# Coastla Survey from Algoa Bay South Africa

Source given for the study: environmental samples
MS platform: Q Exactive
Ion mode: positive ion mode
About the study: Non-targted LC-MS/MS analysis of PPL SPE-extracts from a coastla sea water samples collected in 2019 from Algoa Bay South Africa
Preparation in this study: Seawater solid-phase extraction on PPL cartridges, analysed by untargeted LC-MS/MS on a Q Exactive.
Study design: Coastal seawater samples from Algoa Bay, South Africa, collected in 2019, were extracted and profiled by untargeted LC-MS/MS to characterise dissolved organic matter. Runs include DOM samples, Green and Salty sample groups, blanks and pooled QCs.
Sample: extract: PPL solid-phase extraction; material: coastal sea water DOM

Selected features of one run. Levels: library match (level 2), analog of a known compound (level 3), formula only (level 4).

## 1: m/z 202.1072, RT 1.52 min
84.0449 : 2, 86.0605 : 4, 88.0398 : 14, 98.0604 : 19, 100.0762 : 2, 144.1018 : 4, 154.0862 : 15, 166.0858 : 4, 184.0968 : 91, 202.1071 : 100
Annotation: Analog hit: swainsonine | OC1CN2CCCC(O)C2C1O | [M+H]+ | delta +27.9949 | +CO. Formula C9H15NO4, [M+H]+. The scaffold is a hypothesis.
Fragment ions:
  86.0605 C4H8NO+
  88.0398 C3H6NO2+
  98.0604 C5H8NO+
  100.0762 C5H10NO+
  166.0858 C9H12NO2+ loss of 2 H2O
  184.0968 C9H14NO3+ loss of H2O
  202.1071 C9H16NO4+ precursor

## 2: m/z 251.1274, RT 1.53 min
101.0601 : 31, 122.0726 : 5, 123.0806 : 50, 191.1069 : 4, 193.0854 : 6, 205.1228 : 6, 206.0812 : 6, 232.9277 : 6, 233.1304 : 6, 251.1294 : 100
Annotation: Ion C14H19O4+, likely [M+H]+ of C14H18O4; structure open. Confidence 0.76.
Fragment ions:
  101.0601 C5H9O2+
  191.1069 C12H15O2+ loss of C2H4O2
  193.0854 C11H13O3+ loss of C3H6O
  205.1228 C13H17O2+ loss of CH2O2
  251.1294 C14H19O4+ precursor

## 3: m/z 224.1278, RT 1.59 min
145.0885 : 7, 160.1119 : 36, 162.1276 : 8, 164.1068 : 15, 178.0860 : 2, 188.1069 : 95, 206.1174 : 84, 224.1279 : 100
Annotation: Composition C12H18NO3+; not identified further. Confidence 1.00.
Fragment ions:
  160.1119 C11H14N+ loss of CH2O2 + H2O
  162.1276 C11H16N+ loss of CH2O3
  164.1068 C10H14NO+ loss of C2H4O2
  188.1069 C12H14NO+ loss of 2 H2O
  206.1174 C12H16NO2+ loss of H2O
  224.1279 C12H18NO3+ precursor

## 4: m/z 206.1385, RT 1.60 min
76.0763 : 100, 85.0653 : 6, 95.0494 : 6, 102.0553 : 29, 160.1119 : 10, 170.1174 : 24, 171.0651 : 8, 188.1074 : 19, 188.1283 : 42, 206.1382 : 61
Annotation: Formula C9H19NO4, ion [M+H]+. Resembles Dexpanthenol (CC(C)(CO)C(O)C(=O)NCCCO) but not peak for peak; possibly an isomer. Belongs to Fatty Acyls.
Fragment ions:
  76.0763 C3H10NO+
  85.0653 C5H9O+
  95.0494 C6H7O+
  102.0553 C4H8NO2+
  170.1174 C9H16NO2+ loss of 2 H2O
  188.1283 C9H18NO3+ loss of H2O
  206.1382 C9H20NO4+ precursor

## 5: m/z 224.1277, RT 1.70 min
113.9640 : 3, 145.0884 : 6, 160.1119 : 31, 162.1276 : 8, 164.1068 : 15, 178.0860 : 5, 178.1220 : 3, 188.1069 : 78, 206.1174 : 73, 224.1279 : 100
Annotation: Composition C12H18NO3+; not identified further. Confidence 1.00.
Fragment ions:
  160.1119 C11H14N+ loss of CH2O2 + H2O
  162.1276 C11H16N+ loss of CH2O3
  164.1068 C10H14NO+ loss of C2H4O2
  178.0860 C10H12NO2+ loss of C2H6O
  188.1069 C12H14NO+ loss of 2 H2O
  206.1174 C12H16NO2+ loss of H2O
  224.1279 C12H18NO3+ precursor

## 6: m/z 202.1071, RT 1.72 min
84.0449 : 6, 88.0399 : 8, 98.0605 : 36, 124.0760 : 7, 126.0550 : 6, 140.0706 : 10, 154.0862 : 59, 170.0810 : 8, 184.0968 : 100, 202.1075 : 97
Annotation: Composition C9H16NO4+; not identified further. Confidence 1.00.
Fragment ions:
  84.0449 C4H6NO+
  88.0399 C3H6NO2+
  98.0605 C5H8NO+
  124.0760 C7H10NO+ loss of C2H6O3
  126.0550 C6H8NO2+ loss of C3H8O2
  140.0706 C7H10NO2+ loss of C2H6O2
  154.0862 C8H12NO2+ loss of CH4O2
  170.0810 C8H12NO3+ loss of CH4O
  184.0968 C9H14NO3+ loss of H2O
  202.1075 C9H16NO4+ precursor

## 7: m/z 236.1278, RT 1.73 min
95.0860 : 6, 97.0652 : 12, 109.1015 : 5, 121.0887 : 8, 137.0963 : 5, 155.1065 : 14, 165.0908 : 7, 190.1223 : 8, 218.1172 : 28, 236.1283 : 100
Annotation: Ion C13H18NO3+, likely [M+H]+ of C13H17NO3; structure open. Confidence 0.90.
Fragment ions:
  95.0860 C7H11+
  97.0652 C6H9O+
  109.1015 C8H13+
  155.1065 C9H15O2+ loss of C4H3NO
  165.0908 C10H13O2+ loss of C3H5NO
  190.1223 C12H16NO+ loss of CH2O2
  218.1172 C13H16NO2+ loss of H2O
  236.1283 C13H18NO3+ precursor

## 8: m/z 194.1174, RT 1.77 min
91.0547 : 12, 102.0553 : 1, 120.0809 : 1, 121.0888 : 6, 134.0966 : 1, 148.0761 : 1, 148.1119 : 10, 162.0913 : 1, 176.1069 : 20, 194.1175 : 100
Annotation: Composition C11H16NO2+; not identified further. Confidence 0.99.
Fragment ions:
  91.0547 C7H7+
  102.0553 C4H8NO2+ loss of C7H8
  120.0809 C8H10N+ loss of C3H6O2
  134.0966 C9H12N+ loss of C2H4O2
  148.0761 C9H10NO+ loss of C2H6O
  148.1119 C10H14N+ loss of CH2O2
  162.0913 C10H12NO+ loss of CH4O
  176.1069 C11H14NO+ loss of H2O
  194.1175 C11H16NO2+ precursor

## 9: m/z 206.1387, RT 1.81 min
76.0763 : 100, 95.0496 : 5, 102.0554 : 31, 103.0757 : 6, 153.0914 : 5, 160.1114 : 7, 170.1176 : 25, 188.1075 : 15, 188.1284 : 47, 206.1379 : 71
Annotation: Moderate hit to Dexpanthenol, CC(C)(CO)C(O)C(=O)NCCCO; C9H19NO4 as [M+H]+. The formula is firmer than the structure.
Fragment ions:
  76.0763 C3H10NO+
  95.0496 C6H7O+
  102.0554 C4H8NO2+
  103.0757 C5H11O2+
  170.1176 C9H16NO2+ loss of 2 H2O
  188.1284 C9H18NO3+ loss of H2O
  206.1379 C9H20NO4+ precursor

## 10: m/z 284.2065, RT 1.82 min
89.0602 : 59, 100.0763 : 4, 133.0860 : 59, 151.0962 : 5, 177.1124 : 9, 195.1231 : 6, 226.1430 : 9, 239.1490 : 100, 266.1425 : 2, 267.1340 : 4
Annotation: Ion C12H30NO6+, likely [M+NH4]+ of C12H26O6; structure open. Confidence 0.91.
Fragment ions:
  89.0602 C4H9O2+
  133.0860 C6H13O3+
  151.0962 C6H15O4+
  195.1231 C8H19O5+ loss of C4H11NO
  239.1490 C10H23O6+ loss of C2H7N
Possible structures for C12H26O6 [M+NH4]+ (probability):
  3,6,9,12,15-Pentaoxaheptadecan-1-ol, CCOCCOCCOCCOCCOCCO (0.33)
  not listed (0.67)

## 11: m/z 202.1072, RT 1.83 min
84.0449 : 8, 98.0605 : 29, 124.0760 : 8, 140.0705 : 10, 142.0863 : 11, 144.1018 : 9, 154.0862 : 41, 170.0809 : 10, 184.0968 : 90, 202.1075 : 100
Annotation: Composition C9H16NO4+; not identified further. Confidence 1.00.
Fragment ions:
  84.0449 C4H6NO+
  98.0605 C5H8NO+
  124.0760 C7H10NO+ loss of C2H6O3
  140.0705 C7H10NO2+ loss of C2H6O2
  142.0863 C7H12NO2+ loss of C2H4O2
  144.1018 C7H14NO2+ loss of C2H2O2
  154.0862 C8H12NO2+ loss of CH4O2
  170.0809 C8H12NO3+ loss of CH4O
  184.0968 C9H14NO3+ loss of H2O
  202.1075 C9H16NO4+ precursor

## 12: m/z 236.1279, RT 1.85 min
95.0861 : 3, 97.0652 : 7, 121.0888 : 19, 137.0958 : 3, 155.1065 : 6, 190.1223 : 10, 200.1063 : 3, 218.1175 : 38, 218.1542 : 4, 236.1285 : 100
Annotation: Ion C13H18NO3+, likely [M+H]+ of C13H17NO3; structure open. Confidence 0.84.
Fragment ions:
  95.0861 C7H11+
  97.0652 C6H9O+
  155.1065 C9H15O2+ loss of C4H3NO
  190.1223 C12H16NO+ loss of CH2O2
  218.1175 C13H16NO2+ loss of H2O
  236.1285 C13H18NO3+ precursor

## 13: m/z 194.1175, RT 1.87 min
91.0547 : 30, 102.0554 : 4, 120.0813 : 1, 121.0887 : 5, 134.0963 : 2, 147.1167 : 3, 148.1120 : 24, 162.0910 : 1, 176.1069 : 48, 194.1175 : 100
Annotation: Composition C11H16NO2+; not identified further. Confidence 0.99.
Fragment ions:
  91.0547 C7H7+
  102.0554 C4H8NO2+ loss of C7H8
  148.1120 C10H14N+ loss of CH2O2
  176.1069 C11H14NO+ loss of H2O
  194.1175 C11H16NO2+ precursor

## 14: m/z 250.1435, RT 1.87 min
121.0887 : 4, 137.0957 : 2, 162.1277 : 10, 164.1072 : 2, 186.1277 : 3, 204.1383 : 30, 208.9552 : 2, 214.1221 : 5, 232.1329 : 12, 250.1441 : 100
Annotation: Composition C14H20NO3+; not identified further. Confidence 0.99.
Fragment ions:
  162.1277 C11H16N+ loss of C3H4O3
  164.1072 C10H14NO+ loss of C4H6O2
  186.1277 C13H16N+ loss of CH2O2 + H2O
  204.1383 C13H18NO+ loss of CH2O2
  214.1221 C14H16NO+ loss of 2 H2O
  232.1329 C14H18NO2+ loss of H2O
  250.1441 C14H20NO3+ precursor

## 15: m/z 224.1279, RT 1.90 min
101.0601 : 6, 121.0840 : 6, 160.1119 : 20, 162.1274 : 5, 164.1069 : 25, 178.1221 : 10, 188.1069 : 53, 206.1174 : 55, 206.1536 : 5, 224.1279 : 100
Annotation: Composition C12H18NO3+; not identified further. Confidence 1.00.
Fragment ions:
  101.0601 C5H9O2+
  160.1119 C11H14N+ loss of CH2O2 + H2O
  162.1274 C11H16N+ loss of CH2O3
  164.1069 C10H14NO+ loss of C2H4O2
  178.1221 C11H16NO+ loss of CH2O2
  188.1069 C12H14NO+ loss of 2 H2O
  206.1174 C12H16NO2+ loss of H2O
  224.1279 C12H18NO3+ precursor

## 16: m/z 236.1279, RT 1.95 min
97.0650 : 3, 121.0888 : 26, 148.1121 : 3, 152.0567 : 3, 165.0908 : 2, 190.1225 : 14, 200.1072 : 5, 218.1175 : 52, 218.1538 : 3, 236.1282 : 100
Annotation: Ion C13H18NO3+, likely [M+H]+ of C13H17NO3; structure open. Confidence 0.84.
Fragment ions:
  97.0650 C6H9O+
  148.1121 C10H14N+ loss of C3H4O3
  165.0908 C10H13O2+ loss of C3H5NO
  190.1225 C12H16NO+ loss of CH2O2
  200.1072 C13H14NO+ loss of 2 H2O
  218.1175 C13H16NO2+ loss of H2O
  236.1282 C13H18NO3+ precursor

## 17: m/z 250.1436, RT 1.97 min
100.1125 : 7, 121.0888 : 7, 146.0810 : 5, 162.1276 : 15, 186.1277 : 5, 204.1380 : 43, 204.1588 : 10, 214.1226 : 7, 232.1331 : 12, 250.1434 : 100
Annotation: Composition C14H20NO3+; not identified further. Confidence 1.00.
Fragment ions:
  100.1125 C6H14N+
  146.0810 C6H12NO3+
  162.1276 C11H16N+ loss of C3H4O3
  186.1277 C13H16N+ loss of CH2O2 + H2O
  204.1380 C13H18NO+ loss of CH2O2
  214.1226 C14H16NO+ loss of 2 H2O
  232.1331 C14H18NO2+ loss of H2O
  250.1434 C14H20NO3+ precursor

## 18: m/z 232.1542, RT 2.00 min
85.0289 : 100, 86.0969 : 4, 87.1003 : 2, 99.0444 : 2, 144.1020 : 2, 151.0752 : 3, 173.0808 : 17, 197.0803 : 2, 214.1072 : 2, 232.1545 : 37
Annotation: Fragments are those of a acylcarnitine. Mass fits CAR 4:0, C11H21NO4, as [M+H]+.
Fragment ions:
  85.0289 C4H5O2+
  173.0808 C8H13O4+ loss of C3H9N
  232.1545 C11H22NO4+ precursor

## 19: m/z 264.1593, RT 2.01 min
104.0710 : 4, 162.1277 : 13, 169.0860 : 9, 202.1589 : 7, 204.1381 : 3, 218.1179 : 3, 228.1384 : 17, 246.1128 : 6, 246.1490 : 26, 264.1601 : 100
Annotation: Composition C15H22NO3+; not identified further. Confidence 1.00.
Fragment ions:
  104.0710 C4H10NO2+
  162.1277 C11H16N+
  169.0860 C9H13O3+ loss of C6H9N
  202.1589 C14H20N+ loss of CH2O3
  204.1381 C13H18NO+ loss of C2H4O2
  218.1179 C13H16NO2+ loss of C2H6O
  228.1384 C15H18NO+ loss of 2 H2O
  246.1490 C15H20NO2+ loss of H2O
  264.1601 C15H22NO3+ precursor

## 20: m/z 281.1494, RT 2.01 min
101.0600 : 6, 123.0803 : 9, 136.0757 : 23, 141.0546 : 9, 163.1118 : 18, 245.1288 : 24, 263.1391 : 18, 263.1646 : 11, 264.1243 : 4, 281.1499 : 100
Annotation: Ion C14H21N2O4+, likely [M+H]+ of C14H20N2O4; structure open. Confidence 0.84.
Fragment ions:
  101.0600 C5H9O2+
  136.0757 C8H10NO+
  141.0546 C7H9O3+
  163.1118 C11H15O+
  245.1288 C14H17N2O2+ loss of 2 H2O
  263.1391 C14H19N2O3+ loss of H2O
  264.1243 C14H18NO4+ loss of NH3
  281.1499 C14H21N2O4+ precursor
Possible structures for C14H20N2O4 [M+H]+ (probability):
  2-(5-aminopentanoylamino)-3-(4-hydroxyphenyl)propanoic acid, NCCCCC(=O)NC(Cc1ccc(O)cc1)C(=O)O (0.30)
  1,2-bis(7-oxoazepan-2-yl)ethane-1,2-dione, O=C1CCCCC(C(=O)C(=O)C2CCCCC(=O)N2)N1 (0.11)
  not listed (0.59)

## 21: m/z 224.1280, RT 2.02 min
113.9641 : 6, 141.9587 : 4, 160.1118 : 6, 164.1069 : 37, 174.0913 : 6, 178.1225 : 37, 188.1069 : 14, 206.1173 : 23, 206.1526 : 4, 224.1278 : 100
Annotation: Composition C12H18NO3+; not identified further. Confidence 1.00.
Fragment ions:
  160.1118 C11H14N+ loss of CH2O2 + H2O
  164.1069 C10H14NO+ loss of C2H4O2
  174.0913 C11H12NO+ loss of CH6O2
  178.1225 C11H16NO+ loss of CH2O2
  188.1069 C12H14NO+ loss of 2 H2O
  206.1173 C12H16NO2+ loss of H2O
  224.1278 C12H18NO3+ precursor

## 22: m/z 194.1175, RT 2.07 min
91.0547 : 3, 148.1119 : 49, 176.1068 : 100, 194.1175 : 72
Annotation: Ion C11H16NO2+, likely [M+H]+ of C11H15NO2; structure open. Confidence 0.94.
Fragment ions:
  148.1119 C10H14N+ loss of CH2O2
  176.1068 C11H14NO+ loss of H2O
  194.1175 C11H16NO2+ precursor
Possible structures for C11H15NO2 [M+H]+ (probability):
  6-pyridin-3-ylhexanoic acid, O=C(O)CCCCCc1cccnc1 (0.05)
  5,5-dimethyl-1,4,6,7-tetrahydroindole-2-carboxylic acid, CC1(C)CCc2[nH]c(C(=O)O)cc2C1 (0.03)
  CCC1C(=O)C2=C(C=CCCN2)C1O (in silico) (0.03)
  not listed (0.89)

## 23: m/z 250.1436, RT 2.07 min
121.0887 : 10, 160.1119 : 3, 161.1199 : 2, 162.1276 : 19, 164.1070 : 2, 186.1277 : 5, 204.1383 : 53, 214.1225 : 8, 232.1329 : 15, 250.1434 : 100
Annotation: Composition C14H20NO3+; not identified further. Confidence 1.00.
Fragment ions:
  160.1119 C11H14N+ loss of C3H6O3
  162.1276 C11H16N+ loss of C3H4O3
  164.1070 C10H14NO+ loss of C4H6O2
  186.1277 C13H16N+ loss of CH2O2 + H2O
  204.1383 C13H18NO+ loss of CH2O2
  214.1225 C14H16NO+ loss of 2 H2O
  232.1329 C14H18NO2+ loss of H2O
  250.1434 C14H20NO3+ precursor

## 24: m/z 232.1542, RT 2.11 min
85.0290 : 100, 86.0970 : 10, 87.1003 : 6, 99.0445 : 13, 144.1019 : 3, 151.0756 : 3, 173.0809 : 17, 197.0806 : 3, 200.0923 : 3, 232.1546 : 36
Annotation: CAR 4:0, C11H21NO4, [M+H]+; acylcarnitine by its class-specific fragments.
Fragment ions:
  85.0290 C4H5O2+
  86.0970 C5H12N+
  99.0445 C5H7O2+
  173.0809 C8H13O4+ loss of C3H9N
  232.1546 C11H22NO4+ precursor

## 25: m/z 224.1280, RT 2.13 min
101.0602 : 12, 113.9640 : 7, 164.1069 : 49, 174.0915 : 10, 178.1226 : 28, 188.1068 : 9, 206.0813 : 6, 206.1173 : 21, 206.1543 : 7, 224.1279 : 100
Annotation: Composition C12H18NO3+; not identified further. Confidence 1.00.
Fragment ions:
  101.0602 C5H9O2+
  164.1069 C10H14NO+ loss of C2H4O2
  174.0915 C11H12NO+ loss of CH6O2
  178.1226 C11H16NO+ loss of CH2O2
  188.1068 C12H14NO+ loss of 2 H2O
  206.1173 C12H16NO2+ loss of H2O
  224.1279 C12H18NO3+ precursor

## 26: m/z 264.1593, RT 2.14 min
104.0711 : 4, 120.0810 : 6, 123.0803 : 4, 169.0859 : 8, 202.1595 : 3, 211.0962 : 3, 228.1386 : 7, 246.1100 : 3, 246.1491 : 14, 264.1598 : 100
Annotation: Ion C15H22NO3+, likely [M+H]+ of C15H21NO3; structure open. Confidence 0.81.
Fragment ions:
  104.0711 C4H10NO2+
  120.0810 C8H10N+
  169.0859 C9H13O3+ loss of C6H9N
  202.1595 C14H20N+ loss of CH2O3
  228.1386 C15H18NO+ loss of 2 H2O
  246.1491 C15H20NO2+ loss of H2O
  264.1598 C15H22NO3+ precursor

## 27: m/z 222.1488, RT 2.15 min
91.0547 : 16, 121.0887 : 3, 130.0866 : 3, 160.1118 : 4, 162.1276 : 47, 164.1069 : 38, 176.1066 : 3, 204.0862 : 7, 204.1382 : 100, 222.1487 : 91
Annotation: Composition C13H20NO2+; not identified further. Confidence 1.00.
Fragment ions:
  91.0547 C7H7+
  160.1118 C11H14N+ loss of C2H6O2
  162.1276 C11H16N+ loss of C2H4O2
  164.1069 C10H14NO+ loss of C3H6O
  204.1382 C13H18NO+ loss of H2O
  222.1487 C13H20NO2+ precursor

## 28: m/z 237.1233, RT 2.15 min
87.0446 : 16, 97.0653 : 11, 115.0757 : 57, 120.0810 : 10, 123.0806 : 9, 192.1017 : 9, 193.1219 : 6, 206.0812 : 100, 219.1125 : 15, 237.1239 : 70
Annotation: Composition C12H17N2O3+; not identified further. Confidence 1.00.
Fragment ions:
  87.0446 C4H7O2+
  97.0653 C6H9O+
  115.0757 C6H11O2+
  120.0810 C8H10N+
  192.1017 C11H14NO2+ loss of CH3NO
  206.0812 C11H12NO3+ loss of CH5N
  219.1125 C12H15N2O2+ loss of H2O
  237.1239 C12H17N2O3+ precursor

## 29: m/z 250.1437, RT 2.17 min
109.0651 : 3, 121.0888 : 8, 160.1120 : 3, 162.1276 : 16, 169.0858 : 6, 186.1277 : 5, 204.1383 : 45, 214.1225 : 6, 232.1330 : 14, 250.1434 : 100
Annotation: Composition C14H20NO3+; not identified further. Confidence 1.00.
Fragment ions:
  109.0651 C7H9O+
  160.1120 C11H14N+ loss of C3H6O3
  162.1276 C11H16N+ loss of C3H4O3
  169.0858 C9H13O3+ loss of C5H7N
  186.1277 C13H16N+ loss of CH2O2 + H2O
  204.1383 C13H18NO+ loss of CH2O2
  214.1225 C14H16NO+ loss of 2 H2O
  232.1330 C14H18NO2+ loss of H2O
  250.1434 C14H20NO3+ precursor

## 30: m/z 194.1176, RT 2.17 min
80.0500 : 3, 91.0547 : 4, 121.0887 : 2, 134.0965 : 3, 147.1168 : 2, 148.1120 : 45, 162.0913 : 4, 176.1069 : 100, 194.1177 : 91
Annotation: Composition C11H16NO2+; not identified further. Confidence 0.99.
Fragment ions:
  91.0547 C7H7+
  148.1120 C10H14N+ loss of CH2O2
  162.0913 C10H12NO+ loss of CH4O
  176.1069 C11H14NO+ loss of H2O
  194.1177 C11H16NO2+ precursor

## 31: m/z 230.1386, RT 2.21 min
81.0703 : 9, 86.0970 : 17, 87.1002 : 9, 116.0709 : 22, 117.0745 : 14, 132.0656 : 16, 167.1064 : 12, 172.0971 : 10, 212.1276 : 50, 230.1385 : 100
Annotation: Composition C11H20NO4+; not identified further. Confidence 0.98.
Fragment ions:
  81.0703 C6H9+
  86.0970 C5H12N+
  116.0709 C5H10NO2+
  132.0656 C5H10NO3+ loss of C6H10O
  167.1064 C10H15O2+ loss of CH5NO2
  172.0971 C8H14NO3+ loss of C3H6O
  212.1276 C11H18NO3+ loss of H2O
  230.1385 C11H20NO4+ precursor

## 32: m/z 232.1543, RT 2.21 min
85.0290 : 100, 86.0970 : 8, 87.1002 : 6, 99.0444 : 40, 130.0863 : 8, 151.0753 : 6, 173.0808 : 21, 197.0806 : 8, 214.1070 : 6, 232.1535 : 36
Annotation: Level 3: CAR 4:0 | C11H21NO4 | [M+H]+.
Fragment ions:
  85.0290 C4H5O2+
  86.0970 C5H12N+
  99.0444 C5H7O2+
  130.0863 C6H12NO2+
  151.0753 C9H11O2+ loss of C2H11NO2
  173.0808 C8H13O4+ loss of C3H9N
  232.1535 C11H22NO4+ precursor

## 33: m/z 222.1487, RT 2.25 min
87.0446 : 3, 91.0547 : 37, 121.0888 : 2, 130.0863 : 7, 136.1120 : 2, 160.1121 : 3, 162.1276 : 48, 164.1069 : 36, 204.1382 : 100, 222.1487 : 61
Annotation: Composition C13H20NO2+; not identified further. Confidence 1.00.
Fragment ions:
  91.0547 C7H7+
  130.0863 C6H12NO2+ loss of C7H8
  162.1276 C11H16N+ loss of C2H4O2
  164.1069 C10H14NO+ loss of C3H6O
  204.1382 C13H18NO+ loss of H2O
  222.1487 C13H20NO2+ precursor

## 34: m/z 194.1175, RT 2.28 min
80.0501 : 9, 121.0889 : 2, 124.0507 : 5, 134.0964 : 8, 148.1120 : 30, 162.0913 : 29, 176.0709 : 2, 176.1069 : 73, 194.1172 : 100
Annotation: Composition C11H16NO2+; not identified further. Confidence 0.99.
Fragment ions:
  80.0501 C5H6N+
  134.0964 C9H12N+ loss of C2H4O2
  148.1120 C10H14N+ loss of CH2O2
  162.0913 C10H12NO+ loss of CH4O
  176.1069 C11H14NO+ loss of H2O
  194.1172 C11H16NO2+ precursor

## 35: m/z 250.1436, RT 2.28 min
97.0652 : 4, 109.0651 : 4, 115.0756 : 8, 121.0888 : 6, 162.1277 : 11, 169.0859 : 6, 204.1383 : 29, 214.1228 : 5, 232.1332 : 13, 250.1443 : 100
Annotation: Composition C14H20NO3+; not identified further. Confidence 0.99.
Fragment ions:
  97.0652 C6H9O+
  109.0651 C7H9O+
  115.0756 C6H11O2+
  162.1277 C11H16N+ loss of C3H4O3
  169.0859 C9H13O3+ loss of C5H7N
  204.1383 C13H18NO+ loss of CH2O2
  214.1228 C14H16NO+ loss of 2 H2O
  232.1332 C14H18NO2+ loss of H2O
  250.1443 C14H20NO3+ precursor

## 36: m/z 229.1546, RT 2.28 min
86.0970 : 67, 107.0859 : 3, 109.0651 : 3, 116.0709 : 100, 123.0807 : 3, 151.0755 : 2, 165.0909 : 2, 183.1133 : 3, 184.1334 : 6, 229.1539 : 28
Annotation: Ion C11H21N2O3+, likely [M+H]+ of C11H20N2O3; structure open. Class: Carboxylic acids and derivatives. Confidence 0.97.
Fragment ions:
  86.0970 C5H12N+
  116.0709 C5H10NO2+
  184.1334 C10H18NO2+ loss of CH3NO
  229.1539 C11H21N2O3+ precursor
Possible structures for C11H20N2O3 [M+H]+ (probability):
  H-Ile-Pro-OH, CCC(C)C(N)C(=O)N1CCCC1C(=O)O (0.18)
  Leucylproline, CC(C)CC(N)C(=O)N1CCCC1C(=O)O (0.14)
  not listed (0.68)

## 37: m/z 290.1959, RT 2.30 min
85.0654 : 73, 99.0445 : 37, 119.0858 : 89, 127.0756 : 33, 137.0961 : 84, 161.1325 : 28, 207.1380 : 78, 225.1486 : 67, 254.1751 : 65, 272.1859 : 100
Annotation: Composition C14H28NO5+; not identified further. Confidence 0.99.
Fragment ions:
  85.0654 C5H9O+
  99.0445 C5H7O2+
  119.0858 C9H11+
  127.0756 C7H11O2+
  161.1325 C12H17+
  207.1380 C13H19O2+ loss of CH9NO3
  225.1486 C13H21O3+ loss of CH7NO2
  254.1751 C14H24NO3+ loss of 2 H2O
  272.1859 C14H26NO4+ loss of H2O

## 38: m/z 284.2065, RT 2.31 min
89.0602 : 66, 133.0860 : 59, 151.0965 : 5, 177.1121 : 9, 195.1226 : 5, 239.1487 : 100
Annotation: Ion C12H30NO6+, likely [M+NH4]+ of C12H26O6; structure open. Confidence 0.92.
Fragment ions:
  89.0602 C4H9O2+
  133.0860 C6H13O3+
  151.0965 C6H15O4+
  195.1226 C8H19O5+ loss of C4H11NO
  239.1487 C10H23O6+ loss of C2H7N
Possible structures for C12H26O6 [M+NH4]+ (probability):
  3,6,9,12,15-Pentaoxaheptadecan-1-ol, CCOCCOCCOCCOCCOCCO (0.50)
  not listed (0.50)
